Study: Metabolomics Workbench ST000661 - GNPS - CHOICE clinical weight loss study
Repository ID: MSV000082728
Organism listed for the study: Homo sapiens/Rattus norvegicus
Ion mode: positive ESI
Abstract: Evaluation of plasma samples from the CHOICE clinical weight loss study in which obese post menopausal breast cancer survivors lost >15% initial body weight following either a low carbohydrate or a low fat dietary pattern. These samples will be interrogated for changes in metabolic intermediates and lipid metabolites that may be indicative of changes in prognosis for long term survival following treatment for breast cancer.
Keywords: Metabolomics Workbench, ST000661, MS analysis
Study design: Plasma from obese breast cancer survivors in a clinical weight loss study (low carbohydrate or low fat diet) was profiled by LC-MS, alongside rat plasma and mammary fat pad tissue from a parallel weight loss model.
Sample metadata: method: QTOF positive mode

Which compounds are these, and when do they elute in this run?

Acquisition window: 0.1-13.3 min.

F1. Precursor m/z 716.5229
• 575.502:100 [C37H67O4+]
• 184.074:50 [C5H15NO4P+]
Result: Composition C39H75NO8P+; not identified further. Class: Glycerophospholipids. Estimated probability 0.99. Retention time: 385 s.

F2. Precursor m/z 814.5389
• 184.073:100 [C5H15NO4P+]
• 185.076:41
• 186.078:38
• 187.081:9
• 758.560:5
• 812.018:5
Result: Level 4: C47H77NO8P+. Retention time: 408 s.

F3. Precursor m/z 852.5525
• 852.552:100 [C50H79NO8P+ precursor]
• 575.500:33
• 184.073:23 [C5H15NO4P+]
• 849.863:5
• 834.616:5
• 835.541:4
• 835.578:3
• 834.571:2
Result: Fragments are those of a phosphatidylcholine. Mass fits PC 42:11, C50H78NO8P, as [M+H]+. Sum composition; the individual chains are not resolved. Retention time: 316 s.

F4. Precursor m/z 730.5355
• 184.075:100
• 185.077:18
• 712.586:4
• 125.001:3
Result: phosphatidylcholine; PC 32:2; C40H76NO8P; [M+H]+. Only the total of carbons and double bonds is known. Retention time: 355 s.

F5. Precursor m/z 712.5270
• 712.533:100 [C40H75NO7P+ precursor]
• 184.073:31 [C5H15NO4P+]
• 701.553:9
• 500.480:6
• 540.474:5
• 683.031:4
• 664.470:4 [C38H67NO6P+]
• 518.495:3 [C34H64NO2+]
• 674.033:2
• 524.491:2
• 701.570:1
• 124.999:1
• 615.079:1
Result: [M+H]+ of PC O-32:4, C40H74NO7P (rule-based lipid annotation). Only the total of carbons and double bonds is known. Retention time: 315 s.

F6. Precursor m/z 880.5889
• 880.583:100 [C45H87NO13P+ precursor]
• 184.073:13 [C5H15NO4P+]
• 603.533:9 [C39H71O4+]
• 845.603:5
• 761.418:5
• 877.770:3
• 780.540:3 [C40H79NO11P+]
• 877.782:2
• 863.585:2
• 820.486:2
• 820.509:1 [C42H77O13P+•]
• 264.266:1
• 524.311:1
• 521.514:1
Result: The ion is best explained as C45H87NO13P+. Retention time: 347 s.

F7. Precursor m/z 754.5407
• 613.516:100
• 754.536:83 [C42H77NO8P+ precursor]
• 327.290:12 [C20H39O3+]
Result: Lipid: PE 37:4 (C42H76NO8P, [M+H]+). Only the total of carbons and double bonds is known. Retention time: 400 s.
